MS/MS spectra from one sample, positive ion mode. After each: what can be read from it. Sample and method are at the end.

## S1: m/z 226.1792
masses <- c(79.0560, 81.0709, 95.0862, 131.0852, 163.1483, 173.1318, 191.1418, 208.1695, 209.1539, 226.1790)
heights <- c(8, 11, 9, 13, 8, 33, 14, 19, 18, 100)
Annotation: Composition C13H24NO2+; not identified further. It comes off at 195 s.
Fragment ions: m/z 95.0862 C7H11+; m/z 131.0852 C10H11+; m/z 163.1483 C12H19+; m/z 173.1318 C13H17+; m/z 191.1418 C13H19O+; m/z 208.1695 C13H22NO+; m/z 209.1539 C13H21O2+; m/z 226.1790 precursor

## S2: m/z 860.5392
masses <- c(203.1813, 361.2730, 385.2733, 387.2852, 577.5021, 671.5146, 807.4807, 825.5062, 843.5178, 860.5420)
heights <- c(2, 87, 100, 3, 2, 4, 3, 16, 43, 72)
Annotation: Tentative composition C48H79NO10P+. It comes off at 279 s.
Fragment ions: m/z 361.2730 C23H37O3+; m/z 825.5062 C48H74O9P+; m/z 843.5178 C48H76O10P+; m/z 860.5420 precursor

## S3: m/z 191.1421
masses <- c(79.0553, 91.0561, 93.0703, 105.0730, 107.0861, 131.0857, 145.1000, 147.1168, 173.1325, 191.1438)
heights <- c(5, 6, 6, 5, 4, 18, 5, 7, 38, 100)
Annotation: Composition C13H19O+; not identified further. It comes off at 179 s.
Fragment ions: m/z 93.0703 C7H9+; m/z 107.0861 C8H11+; m/z 131.0857 C10H11+; m/z 145.1000 C11H13+; m/z 147.1168 C11H15+; m/z 173.1325 C13H17+; m/z 191.1438 precursor

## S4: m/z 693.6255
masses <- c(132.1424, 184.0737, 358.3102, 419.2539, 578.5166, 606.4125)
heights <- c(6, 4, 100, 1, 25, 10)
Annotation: Composition C44H82N2NaO2+; not identified further. Another ion of the same compound would help confirm this. It comes off at 230 s.
Fragment ions: m/z 358.3102 C24H40NO+; m/z 578.5166 C37H67N2NaO+•

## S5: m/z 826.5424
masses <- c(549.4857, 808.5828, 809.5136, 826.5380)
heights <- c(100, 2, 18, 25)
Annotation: Lipid PI 32:1 (C41H77O13P, [M+NH4]+); chains and positions are not fixed. It comes off at 307 s.
Fragment ions: m/z 549.4857 C35H65O4+; m/z 809.5136 C41H78O13P+; m/z 826.5380 precursor

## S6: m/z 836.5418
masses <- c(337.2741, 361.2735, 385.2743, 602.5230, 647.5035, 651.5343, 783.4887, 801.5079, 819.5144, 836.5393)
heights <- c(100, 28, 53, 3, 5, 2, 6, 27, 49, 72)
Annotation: C46H79NO10P+; most likely C46H75O10P as [M+NH4]+. No structure assigned. It comes off at 284 s.
Fragment ions: m/z 337.2741 C21H37O3+; m/z 361.2735 C23H37O3+; m/z 385.2743 C25H37O3+; m/z 801.5079 C46H74O9P+; m/z 819.5144 C46H76O10P+; m/z 836.5393 precursor

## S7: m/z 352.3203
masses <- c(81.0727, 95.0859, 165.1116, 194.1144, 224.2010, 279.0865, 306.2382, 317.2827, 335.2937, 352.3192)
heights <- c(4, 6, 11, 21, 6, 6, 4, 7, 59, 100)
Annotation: Composition C22H42NO2+; not identified further. It comes off at 101 s.
Fragment ions: m/z 95.0859 C7H11+; m/z 224.2010 C14H26NO+; m/z 317.2827 C22H37O+; m/z 335.2937 C22H39O2+; m/z 352.3192 precursor

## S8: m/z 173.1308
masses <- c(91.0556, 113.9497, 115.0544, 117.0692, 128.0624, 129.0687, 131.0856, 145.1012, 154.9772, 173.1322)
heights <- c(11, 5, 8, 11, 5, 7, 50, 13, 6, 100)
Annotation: Composition C13H17+; not identified further. It comes off at 178 s.
Fragment ions: m/z 115.0544 C9H7+; m/z 117.0692 C9H9+; m/z 129.0687 C10H9+; m/z 131.0856 C10H11+; m/z 145.1012 C11H13+; m/z 173.1322 precursor

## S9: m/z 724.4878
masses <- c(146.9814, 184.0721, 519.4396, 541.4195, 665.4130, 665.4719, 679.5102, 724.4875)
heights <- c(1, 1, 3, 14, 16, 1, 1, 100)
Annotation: C38H72NNaO8P+; most likely C38H72NO8P as [M+Na]+. No structure assigned. It comes off at 308 s.
Fragment ions: m/z 146.9814 C2H5NaO4P+; m/z 665.4130 C35H63NaO8P+; m/z 724.4875 precursor

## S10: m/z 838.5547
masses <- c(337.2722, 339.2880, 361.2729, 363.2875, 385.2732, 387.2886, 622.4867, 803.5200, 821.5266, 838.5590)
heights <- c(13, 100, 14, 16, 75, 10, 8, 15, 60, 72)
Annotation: Tentative composition C46H81NO10P+. It comes off at 304 s.
Fragment ions: m/z 337.2722 C21H37O3+; m/z 339.2880 C21H39O3+; m/z 361.2729 C23H37O3+; m/z 363.2875 C23H39O3+; m/z 387.2886 C25H39O3+; m/z 803.5200 C46H76O9P+; m/z 821.5266 C46H78O10P+; m/z 838.5590 precursor

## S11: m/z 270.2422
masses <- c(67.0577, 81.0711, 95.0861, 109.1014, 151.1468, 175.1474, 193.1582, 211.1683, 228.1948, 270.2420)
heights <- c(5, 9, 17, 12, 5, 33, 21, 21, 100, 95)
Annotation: Composition C16H32NO2+; not identified further. It comes off at 180 s.
Fragment ions: m/z 95.0861 C7H11+; m/z 109.1014 C8H13+; m/z 175.1474 C13H19+; m/z 193.1582 C13H21O+; m/z 211.1683 C13H23O2+; m/z 228.1948 C13H26NO2+; m/z 270.2420 precursor

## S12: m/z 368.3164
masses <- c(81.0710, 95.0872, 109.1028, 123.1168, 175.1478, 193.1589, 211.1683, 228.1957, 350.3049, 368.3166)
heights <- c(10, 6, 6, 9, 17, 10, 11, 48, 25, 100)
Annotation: Composition C22H42NO3+; not identified further. It comes off at 177 s.
Fragment ions: m/z 123.1168 C9H15+; m/z 175.1478 C13H19+; m/z 193.1589 C13H21O+; m/z 211.1683 C13H23O2+; m/z 228.1957 C13H26NO2+; m/z 350.3049 C22H40NO2+; m/z 368.3166 precursor

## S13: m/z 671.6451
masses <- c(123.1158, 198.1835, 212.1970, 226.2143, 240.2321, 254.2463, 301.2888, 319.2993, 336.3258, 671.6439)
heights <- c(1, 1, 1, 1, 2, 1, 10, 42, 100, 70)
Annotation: Composition C44H83N2O2+; not identified further. It comes off at 227 s.
Fragment ions: m/z 301.2888 C22H37+; m/z 319.2993 C22H39O+; m/z 336.3258 C22H42NO+; m/z 671.6439 precursor

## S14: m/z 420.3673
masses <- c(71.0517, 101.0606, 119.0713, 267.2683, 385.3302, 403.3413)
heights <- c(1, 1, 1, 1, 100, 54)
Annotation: C23H50NO5+; most likely C23H46O5 as [M+NH4]+. No structure assigned. It comes off at 206 s.
Fragment ions: m/z 385.3302 C23H45O4+; m/z 403.3413 C23H47O5+
Structure candidates for C23H46O5 [M+NH4]+, most likely first: 7% [3-hydroxy-2,2-bis(hydroxymethyl)propyl] octadecanoate, CCCCCCCCCCCCCCCCCC(=O)OCC(CO)(CO)CO; 5% CC(C)CCCCCCCCCCCCCCC(=O)OCC(CO)(CO)CO; 88% not listed

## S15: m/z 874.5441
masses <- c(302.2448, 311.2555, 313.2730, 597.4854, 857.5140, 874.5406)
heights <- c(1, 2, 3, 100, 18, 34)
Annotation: Level 3: PI 36:5 | C45H77O13P | [M+NH4]+. It comes off at 289 s.
Fragment ions: m/z 857.5140 C45H78O13P+; m/z 874.5406 precursor

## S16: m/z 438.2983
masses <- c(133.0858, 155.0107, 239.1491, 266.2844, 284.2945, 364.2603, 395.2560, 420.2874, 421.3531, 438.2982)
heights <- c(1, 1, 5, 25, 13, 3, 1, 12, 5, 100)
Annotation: Tentative: LPE O-16:1 (C21H44NO6P, [M+H]+). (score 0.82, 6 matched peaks). It comes off at 121 s.
Fragment ions: m/z 155.0107 C3H8O5P+; m/z 266.2844 C18H36N+; m/z 284.2945 C18H38NO+; m/z 364.2603 C18H39NO4P+; m/z 420.2874 C21H43NO5P+; m/z 438.2982 precursor

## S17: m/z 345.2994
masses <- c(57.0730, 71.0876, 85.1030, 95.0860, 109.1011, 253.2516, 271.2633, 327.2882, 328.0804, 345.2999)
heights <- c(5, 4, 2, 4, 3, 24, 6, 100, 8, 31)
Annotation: Composition C20H41O4+; not identified further. It comes off at 187 s.
Fragment ions: m/z 253.2516 C17H33O+; m/z 271.2633 C17H35O2+; m/z 327.2882 C20H39O3+; m/z 345.2999 precursor

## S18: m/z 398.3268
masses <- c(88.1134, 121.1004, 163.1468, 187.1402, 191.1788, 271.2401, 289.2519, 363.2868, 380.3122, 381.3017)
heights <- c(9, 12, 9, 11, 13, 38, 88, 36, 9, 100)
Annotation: Composition C23H44NO4+; not identified further. It comes off at 151 s.
Fragment ions: m/z 121.1004 C9H13+; m/z 191.1788 C14H23+; m/z 271.2401 C20H31+; m/z 289.2519 C20H33O+; m/z 363.2868 C23H39O3+; m/z 381.3017 C23H41O4+

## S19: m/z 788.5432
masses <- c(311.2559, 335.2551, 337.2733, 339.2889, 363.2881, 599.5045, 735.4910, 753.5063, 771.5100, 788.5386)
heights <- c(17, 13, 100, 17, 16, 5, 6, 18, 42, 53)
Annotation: C42H79NO10P+; most likely C42H75O10P as [M+NH4]+. No structure assigned. It comes off at 291 s.
Fragment ions: m/z 311.2559 C19H35O3+; m/z 337.2733 C21H37O3+; m/z 339.2889 C21H39O3+; m/z 363.2881 C23H39O3+; m/z 599.5045 C39H67O4+; m/z 735.4910 C42H72O8P+; m/z 753.5063 C42H74O9P+; m/z 788.5386 precursor

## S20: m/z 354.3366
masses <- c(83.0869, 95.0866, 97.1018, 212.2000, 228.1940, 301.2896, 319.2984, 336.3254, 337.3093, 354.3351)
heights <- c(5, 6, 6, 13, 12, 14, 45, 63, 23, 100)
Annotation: Composition C22H44NO2+; not identified further. It comes off at 157 s.
Fragment ions: m/z 97.1018 C7H13+; m/z 212.2000 C13H26NO+; m/z 228.1940 C13H26NO2+; m/z 301.2896 C22H37+; m/z 319.2984 C22H39O+; m/z 336.3254 C22H42NO+; m/z 337.3093 C22H41O2+; m/z 354.3351 precursor

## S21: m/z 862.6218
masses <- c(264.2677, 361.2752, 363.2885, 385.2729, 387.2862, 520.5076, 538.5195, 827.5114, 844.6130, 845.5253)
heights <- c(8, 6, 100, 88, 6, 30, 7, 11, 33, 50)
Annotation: Lipid Hex2Cer 34:1;O2 (C46H87NO13, [M+H]+); chains and positions are not fixed. It comes off at 292 s.
Fragment ions: m/z 264.2677 C18H34N+; m/z 361.2752 C23H37O3+; m/z 363.2885 C23H39O3+; m/z 385.2729 C25H37O3+; m/z 387.2862 C25H39O3+; m/z 520.5076 C34H66NO2+; m/z 538.5195 C34H68NO3+; m/z 844.6130 C46H86NO12+

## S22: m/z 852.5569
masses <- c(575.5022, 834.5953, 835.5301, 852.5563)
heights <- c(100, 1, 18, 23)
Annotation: C43H83NO13P+; most likely C43H79O13P as [M+NH4]+. No structure assigned. It comes off at 315 s.
Fragment ions: m/z 575.5022 C37H67O4+; m/z 835.5301 C43H80O13P+; m/z 852.5563 precursor

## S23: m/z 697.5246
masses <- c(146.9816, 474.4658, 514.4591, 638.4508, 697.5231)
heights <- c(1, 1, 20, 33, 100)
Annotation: Lipid SM 32:1;O2 (C37H75N2O6P, [M+Na]+); chains and positions are not fixed. It comes off at 301 s.
Fragment ions: m/z 638.4508 C34H66NNaO6P+; m/z 697.5231 precursor

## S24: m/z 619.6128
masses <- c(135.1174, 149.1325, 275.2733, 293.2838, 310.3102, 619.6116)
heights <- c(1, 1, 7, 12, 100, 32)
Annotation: Composition C40H79N2O2+; not identified further. It comes off at 209 s.
Fragment ions: m/z 275.2733 C20H35+; m/z 293.2838 C20H37O+; m/z 310.3102 C20H40NO+; m/z 619.6116 precursor

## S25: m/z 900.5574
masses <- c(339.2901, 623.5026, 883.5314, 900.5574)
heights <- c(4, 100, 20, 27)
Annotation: C47H83NO13P+; most likely C47H79O13P as [M+NH4]+. No structure assigned. It comes off at 299 s.
Fragment ions: m/z 883.5314 C47H80O13P+; m/z 900.5574 precursor

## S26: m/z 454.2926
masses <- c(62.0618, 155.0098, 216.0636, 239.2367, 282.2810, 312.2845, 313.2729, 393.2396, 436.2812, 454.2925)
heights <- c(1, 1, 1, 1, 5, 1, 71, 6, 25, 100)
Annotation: lysophosphatidylethanolamine; LPE 16:0; C21H44NO7P; [M+H]+. It comes off at 100 s.
Fragment ions: m/z 313.2729 C19H37O3+; m/z 393.2396 C19H38O6P+; m/z 436.2812 C21H43NO6P+; m/z 454.2925 precursor

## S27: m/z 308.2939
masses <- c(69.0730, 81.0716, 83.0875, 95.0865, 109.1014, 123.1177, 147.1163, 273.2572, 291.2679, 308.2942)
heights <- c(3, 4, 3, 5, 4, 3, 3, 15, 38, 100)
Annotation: Composition C20H38NO+; not identified further. It comes off at 169 s.
Fragment ions: m/z 95.0865 C7H11+; m/z 109.1014 C8H13+; m/z 123.1177 C9H15+; m/z 147.1163 C11H15+; m/z 273.2572 C20H33+; m/z 291.2679 C20H35O+; m/z 308.2942 precursor

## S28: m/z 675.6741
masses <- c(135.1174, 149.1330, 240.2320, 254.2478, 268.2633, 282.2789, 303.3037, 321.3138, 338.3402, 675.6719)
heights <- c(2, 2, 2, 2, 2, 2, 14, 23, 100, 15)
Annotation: Composition C44H87N2O2+; not identified further. It comes off at 263 s.
Fragment ions: m/z 303.3037 C22H39+; m/z 321.3138 C22H41O+; m/z 338.3402 C22H44NO+; m/z 675.6719 precursor

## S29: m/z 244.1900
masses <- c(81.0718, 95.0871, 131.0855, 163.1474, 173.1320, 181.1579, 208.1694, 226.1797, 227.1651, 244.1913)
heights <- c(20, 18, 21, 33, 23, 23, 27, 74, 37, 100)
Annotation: C13H26NO3+; most likely C13H25NO3 as [M+H]+. No structure assigned. It comes off at 179 s.
Fragment ions: m/z 131.0855 C10H11+; m/z 163.1474 C12H19+; m/z 173.1320 C13H17+; m/z 181.1579 C12H21O+; m/z 208.1694 C13H22NO+; m/z 226.1797 C13H24NO2+; m/z 227.1651 C13H23O3+; m/z 244.1913 precursor
Structure candidates for C13H25NO3 [M+H]+, most likely first: 19% 13-amino-13-oxotridecanoic acid, NC(=O)CCCCCCCCCCCC(=O)O (in silico); 81% not listed

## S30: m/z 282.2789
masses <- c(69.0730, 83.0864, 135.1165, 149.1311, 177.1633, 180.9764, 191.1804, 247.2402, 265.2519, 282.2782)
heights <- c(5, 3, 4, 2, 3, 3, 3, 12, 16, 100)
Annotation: Lipid FA 18:1 amide (C18H35NO, [M+H]+); chains and positions are not fixed. It comes off at 156 s.
Fragment ions: m/z 83.0864 C6H11+; m/z 135.1165 C10H15+; m/z 247.2402 C18H31+; m/z 265.2519 C18H33O+; m/z 282.2782 precursor

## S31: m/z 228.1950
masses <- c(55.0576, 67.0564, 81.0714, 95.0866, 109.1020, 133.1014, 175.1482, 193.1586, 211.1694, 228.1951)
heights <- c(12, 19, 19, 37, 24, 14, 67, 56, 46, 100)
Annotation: Composition C13H26NO2+; not identified further. Class: Fatty Acyls. It comes off at 179 s.
Fragment ions: m/z 109.1020 C8H13+; m/z 133.1014 C10H13+; m/z 175.1482 C13H19+; m/z 193.1586 C13H21O+; m/z 211.1694 C13H23O2+; m/z 228.1951 precursor

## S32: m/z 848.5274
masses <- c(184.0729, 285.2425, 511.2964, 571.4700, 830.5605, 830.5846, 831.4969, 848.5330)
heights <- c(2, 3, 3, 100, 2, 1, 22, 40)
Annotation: Fragments are those of a phosphatidylinositol. Mass fits PI 34:4, C43H75O13P, as [M+NH4]+. It comes off at 278 s.
Fragment ions: m/z 571.4700 C37H63O4+; m/z 831.4969 C43H76O13P+; m/z 848.5330 precursor

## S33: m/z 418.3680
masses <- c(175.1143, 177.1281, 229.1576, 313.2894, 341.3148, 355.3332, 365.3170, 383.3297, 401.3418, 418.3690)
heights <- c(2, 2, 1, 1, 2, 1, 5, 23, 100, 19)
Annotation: Composition C27H48NO2+; not identified further. It comes off at 247 s.
Fragment ions: m/z 383.3297 C27H43O+; m/z 401.3418 C27H45O2+; m/z 418.3690 precursor

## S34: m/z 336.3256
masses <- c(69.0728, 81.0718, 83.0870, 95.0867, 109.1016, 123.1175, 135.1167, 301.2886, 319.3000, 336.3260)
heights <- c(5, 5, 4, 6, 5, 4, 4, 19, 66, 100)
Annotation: Composition C22H42NO+; not identified further. It comes off at 223 s.
Fragment ions: m/z 109.1016 C8H13+; m/z 123.1175 C9H15+; m/z 135.1167 C10H15+; m/z 301.2886 C22H37+; m/z 319.3000 C22H39O+; m/z 336.3260 precursor

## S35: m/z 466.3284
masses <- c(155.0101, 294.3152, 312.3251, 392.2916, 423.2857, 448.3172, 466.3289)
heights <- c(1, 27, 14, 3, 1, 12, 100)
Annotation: C23H49NO6P+; most likely C23H48NO6P as [M+H]+. No structure assigned. Class: Glycerophospholipids. It comes off at 167 s.
Fragment ions: m/z 294.3152 C20H40N+; m/z 312.3251 C20H42NO+; m/z 392.2916 C20H43NO4P+; m/z 423.2857 C21H44O6P+; m/z 448.3172 C23H47NO5P+; m/z 466.3289 precursor

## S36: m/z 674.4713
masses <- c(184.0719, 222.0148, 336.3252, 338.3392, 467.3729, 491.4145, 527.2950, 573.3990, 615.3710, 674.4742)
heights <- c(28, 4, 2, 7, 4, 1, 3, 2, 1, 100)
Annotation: Lipid: PC 28:2 (C36H68NO8P, [M+H]+). It comes off at 263 s.
Fragment ions: m/z 184.0719 C5H15NO4P+; m/z 222.0148 C6H9NO6P+; m/z 336.3252 C22H42NO+; m/z 338.3392 C22H44NO+; m/z 467.3729 C28H51O5+; m/z 674.4742 precursor

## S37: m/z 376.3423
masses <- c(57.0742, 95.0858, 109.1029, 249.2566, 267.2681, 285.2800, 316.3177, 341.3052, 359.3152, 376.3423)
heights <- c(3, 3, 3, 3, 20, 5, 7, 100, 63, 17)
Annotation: C21H46NO4+; most likely C21H42O4 as [M+NH4]+. No structure assigned. It comes off at 212 s.
Fragment ions: m/z 267.2681 C18H35O+; m/z 285.2800 C18H37O2+; m/z 341.3052 C21H41O3+; m/z 359.3152 C21H43O4+; m/z 376.3423 precursor

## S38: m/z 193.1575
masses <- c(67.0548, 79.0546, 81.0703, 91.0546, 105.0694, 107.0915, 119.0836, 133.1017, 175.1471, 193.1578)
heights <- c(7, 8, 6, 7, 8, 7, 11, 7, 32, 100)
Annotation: Composition C13H21O+; not identified further. May be an in-source fragment. It comes off at 194 s.
Fragment ions: m/z 67.0548 C5H7+; m/z 79.0546 C6H7+; m/z 81.0703 C6H9+; m/z 91.0546 C7H7+; m/z 105.0694 C8H9+; m/z 133.1017 C10H13+; m/z 175.1471 C13H19+; m/z 193.1578 precursor

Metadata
Organism: Homo sapiens
Genotype: ACADM knockdown (shACADM6)
Material: cultured cells
Strain: GSC 8-11
Title: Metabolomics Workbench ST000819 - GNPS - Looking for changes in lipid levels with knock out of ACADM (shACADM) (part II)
Keywords: Metabolomics Workbench, ST000819, MS analysis
Repository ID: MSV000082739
